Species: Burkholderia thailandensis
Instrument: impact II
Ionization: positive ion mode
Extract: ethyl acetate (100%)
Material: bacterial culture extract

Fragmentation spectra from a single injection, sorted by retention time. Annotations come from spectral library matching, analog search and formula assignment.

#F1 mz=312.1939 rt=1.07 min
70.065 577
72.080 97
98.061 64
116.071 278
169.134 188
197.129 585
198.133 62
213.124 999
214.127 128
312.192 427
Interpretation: [M+H]+, C15H25N3O4, CC(C)C(N)C(=O)N1CCCC1C(=O)N1CCCC1C(=O)O, Val-pro-pro [level 2]. Class: Organic Polymers > Polypeptides.
Peaks:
70.065 = C4H8N+ pyrrolinium (proline/pyrrolidine immonium)
72.080 = C4H10N+ valine immonium
116.071 = C5H10NO2+
169.134 = C9H17N2O+
197.129 = C10H17N2O2+
213.124 = C10H17N2O3+ (loss of C5H9NO)
312.192 = C15H26N3O4+ (precursor)

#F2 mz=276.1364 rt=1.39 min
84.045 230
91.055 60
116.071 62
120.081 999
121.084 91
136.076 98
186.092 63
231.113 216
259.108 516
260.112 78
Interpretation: Ion formula C14H18N3O3+; adduct and structure open. Likely class: Carboxylic acids and derivatives. Estimated probability 1.00.
Peaks:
84.045 = C4H6NO+
91.055 = C7H7+
116.071 = C5H10NO2+
120.081 = C8H10N+
136.076 = C8H10NO+
186.092 = C12H12NO+ (loss of C2H6N2O2)
231.113 = C13H15N2O2+ (loss of CH3NO)
259.108 = C14H15N2O3+ (loss of NH3)
Candidates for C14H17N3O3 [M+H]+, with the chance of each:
Cyclo(S-Phe-S-Gln), NC(=O)CCC1NC(=O)C(Cc2ccccc2)NC1=O 0.30
none of these 0.70

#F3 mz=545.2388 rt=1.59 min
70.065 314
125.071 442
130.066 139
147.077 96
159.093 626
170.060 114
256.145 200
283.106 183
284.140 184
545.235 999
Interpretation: Ion formula C25H33N6O8+; adduct and structure open. Likely class: Polypeptides. Estimated probability 1.00.
Peaks:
70.065 = C4H8N+
125.071 = C6H9N2O+
130.066 = C9H8N+
147.077 = C5H11N2O3+
159.093 = C10H11N2+
170.060 = C11H8NO+
256.145 = C15H18N3O+
284.140 = C16H18N3O2+
545.235 = C25H33N6O8+ (precursor)

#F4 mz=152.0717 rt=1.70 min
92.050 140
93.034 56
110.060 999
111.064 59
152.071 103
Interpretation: Likely formula C8H9NO2 ([M+H]+, ion C8H10NO2+). Estimated probability 0.97.
Peaks:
92.050 = C6H6N+ (loss of C2H4O2)
93.034 = C6H5O+ (loss of C2H5NO)
110.060 = C6H8NO+ (loss of C2H2O)
152.071 = C8H10NO2+ (precursor)
Candidates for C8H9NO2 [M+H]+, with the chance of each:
Acetaminophen, CC(=O)Nc1ccc(O)cc1 0.43
2-Acetamidophenol, CC(=O)Nc1ccccc1O 0.18
none of these 0.39

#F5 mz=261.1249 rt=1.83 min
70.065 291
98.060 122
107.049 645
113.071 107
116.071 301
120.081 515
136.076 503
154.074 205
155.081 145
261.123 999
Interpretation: Tentative: cyclo(tyrosyl-prolyl) (C14H16N2O3, [M+H]+), O=C1C(Cc2ccc(O)cc2)N=C(O)C2CCCN12, or a close isomer. Class: Organic acids and derivatives / Carboxylic acids and derivatives.
Peaks:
70.065 = C4H8N+
98.060 = C5H8NO+
107.049 = C7H7O+
113.071 = C5H9N2O+
136.076 = C8H10NO+
155.081 = C7H11N2O2+
261.123 = C14H17N2O3+ (precursor)

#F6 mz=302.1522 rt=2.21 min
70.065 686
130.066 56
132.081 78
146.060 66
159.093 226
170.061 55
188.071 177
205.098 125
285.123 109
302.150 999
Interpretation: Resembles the [M+H]+ spectrum of Leu-Trp (CC(C)CC(N)C(=O)NC(Cc1c[nH]c2ccccc12)C(=O)O, m/z 318.1812); the precursor differs by -CH4. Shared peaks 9, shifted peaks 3. Ion C16H20N3O3+, neutral C16H19N3O3. The scaffold is a hypothesis.
Peaks:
70.065 = C4H8N+
130.066 = C9H8N+
132.081 = C9H10N+
146.060 = C9H8NO+
159.093 = C10H11N2+
170.061 = C11H8NO+
188.071 = C11H10NO2+
205.098 = C11H13N2O2+ (loss of C5H7NO)
285.123 = C16H17N2O3+ (loss of NH3)
302.150 = C16H20N3O3+ (precursor)

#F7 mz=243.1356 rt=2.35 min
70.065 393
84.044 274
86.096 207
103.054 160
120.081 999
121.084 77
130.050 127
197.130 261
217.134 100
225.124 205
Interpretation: Likely formula C11H18N2O4 ([M+H]+, ion C11H19N2O4+). Likely class: Carboxylic acids and derivatives. Estimated probability 0.86.
Peaks:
70.065 = C4H8N+
84.044 = C4H6NO+
86.096 = C5H12N+
103.054 = C8H7+
120.081 = C8H10N+
130.050 = C5H8NO3+
197.130 = C10H17N2O2+ (loss of CH2O2)
225.124 = C11H17N2O3+ (loss of H2O)
Candidates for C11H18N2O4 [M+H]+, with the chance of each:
CC(C)CC1NC(=O)C(CCC(=O)O)NC1=O 0.13
none of these 0.87

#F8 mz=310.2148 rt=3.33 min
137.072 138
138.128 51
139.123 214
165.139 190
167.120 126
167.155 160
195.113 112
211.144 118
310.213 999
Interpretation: Ion formula C16H28N3O3+; adduct and structure open. Estimated probability 0.94.
Peaks:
137.072 = C7H9N2O+
138.128 = C9H16N+
139.123 = C8H15N2+
165.139 = C10H17N2+
167.155 = C10H19N2+
195.113 = C10H15N2O2+
211.144 = C11H19N2O2+ (loss of C5H9NO)
310.213 = C16H28N3O3+ (precursor)
